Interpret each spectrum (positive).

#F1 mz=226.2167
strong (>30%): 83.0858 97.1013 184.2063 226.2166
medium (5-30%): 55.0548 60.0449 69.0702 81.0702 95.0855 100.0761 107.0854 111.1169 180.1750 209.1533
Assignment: The ion is C14H28NO+. tR 10.2 min.
Peak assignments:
- 55.0548 C4H7+
- 60.0449 C2H6NO+
- 69.0702 C5H9+
- 81.0702 C6H9+
- 83.0858 C6H11+
- 95.0855 C7H11+
- 97.1013 C7H13+
- 100.0761 C5H10NO+
- 107.0854 C8H11+
- 111.1169 C8H15+
- 180.1750 C12H22N+ loss of C2H6O
- 184.2063 C12H26N+ loss of C2H2O
- 226.2166 C14H28NO+ (precursor)

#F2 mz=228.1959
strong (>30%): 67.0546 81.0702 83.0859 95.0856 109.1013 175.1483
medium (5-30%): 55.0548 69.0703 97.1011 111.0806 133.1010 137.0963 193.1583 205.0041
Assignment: The ion is C13H26NO2+. tR 10.3 min.
Peak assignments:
- 55.0548 C4H7+
- 67.0546 C5H7+
- 69.0703 C5H9+
- 81.0702 C6H9+
- 83.0859 C6H11+
- 95.0856 C7H11+
- 97.1011 C7H13+
- 109.1013 C8H13+
- 111.0806 C7H11O+
- 133.1010 C10H13+ loss of C3H13NO2
- 175.1483 C13H19+ loss of 2 H2O + NH3
- 193.1583 C13H21O+ loss of H2O + NH3

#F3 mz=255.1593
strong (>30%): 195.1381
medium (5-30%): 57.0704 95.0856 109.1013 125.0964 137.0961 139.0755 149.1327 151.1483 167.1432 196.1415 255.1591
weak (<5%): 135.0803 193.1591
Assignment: The ion is C14H23O4+. tR 10.3 min.
Peak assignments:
- 57.0704 C4H9+
- 95.0856 C7H11+
- 109.1013 C8H13+
- 125.0964 C8H13O+
- 135.0803 C9H11O+
- 137.0961 C9H13O+
- 139.0755 C8H11O2+
- 149.1327 C11H17+
- 151.1483 C11H19+
- 167.1432 C11H19O+ loss of C3H4O3
- 193.1591 C13H21O+ loss of CH2O3
- 195.1381 C12H19O2+ loss of C2H4O2
- 255.1591 C14H23O4+ (precursor)

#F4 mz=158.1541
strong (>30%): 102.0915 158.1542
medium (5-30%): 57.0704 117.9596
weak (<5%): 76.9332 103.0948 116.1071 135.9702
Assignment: C9H20NO+; most likely C9H19NO as [M+H]+. No structure assigned. tR 10.3 min.
Peak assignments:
- 57.0704 C4H9+
- 102.0915 C5H12NO+ loss of C4H8
- 158.1542 C9H20NO+ (precursor)

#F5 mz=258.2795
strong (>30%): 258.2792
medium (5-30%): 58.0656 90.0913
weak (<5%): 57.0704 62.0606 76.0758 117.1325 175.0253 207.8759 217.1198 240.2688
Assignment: The ion is C16H36NO+. tR 10.4 min.
Peak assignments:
- 57.0704 C4H9+
- 58.0656 C3H8N+
- 62.0606 C2H8NO+
- 76.0758 C3H10NO+
- 90.0913 C4H12NO+
- 240.2688 C16H34N+ loss of H2O
- 258.2792 C16H36NO+ (precursor)
Ranked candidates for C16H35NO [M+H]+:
- 1-(tridecylamino)propan-2-ol, CCCCCCCCCCCCCNCC(C)O, p=12%
- none of these, p=88%

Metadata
Acquired on: Q Exactive
Method: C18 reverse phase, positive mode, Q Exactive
Run type: blank
Data set: ONR Primary - Stool
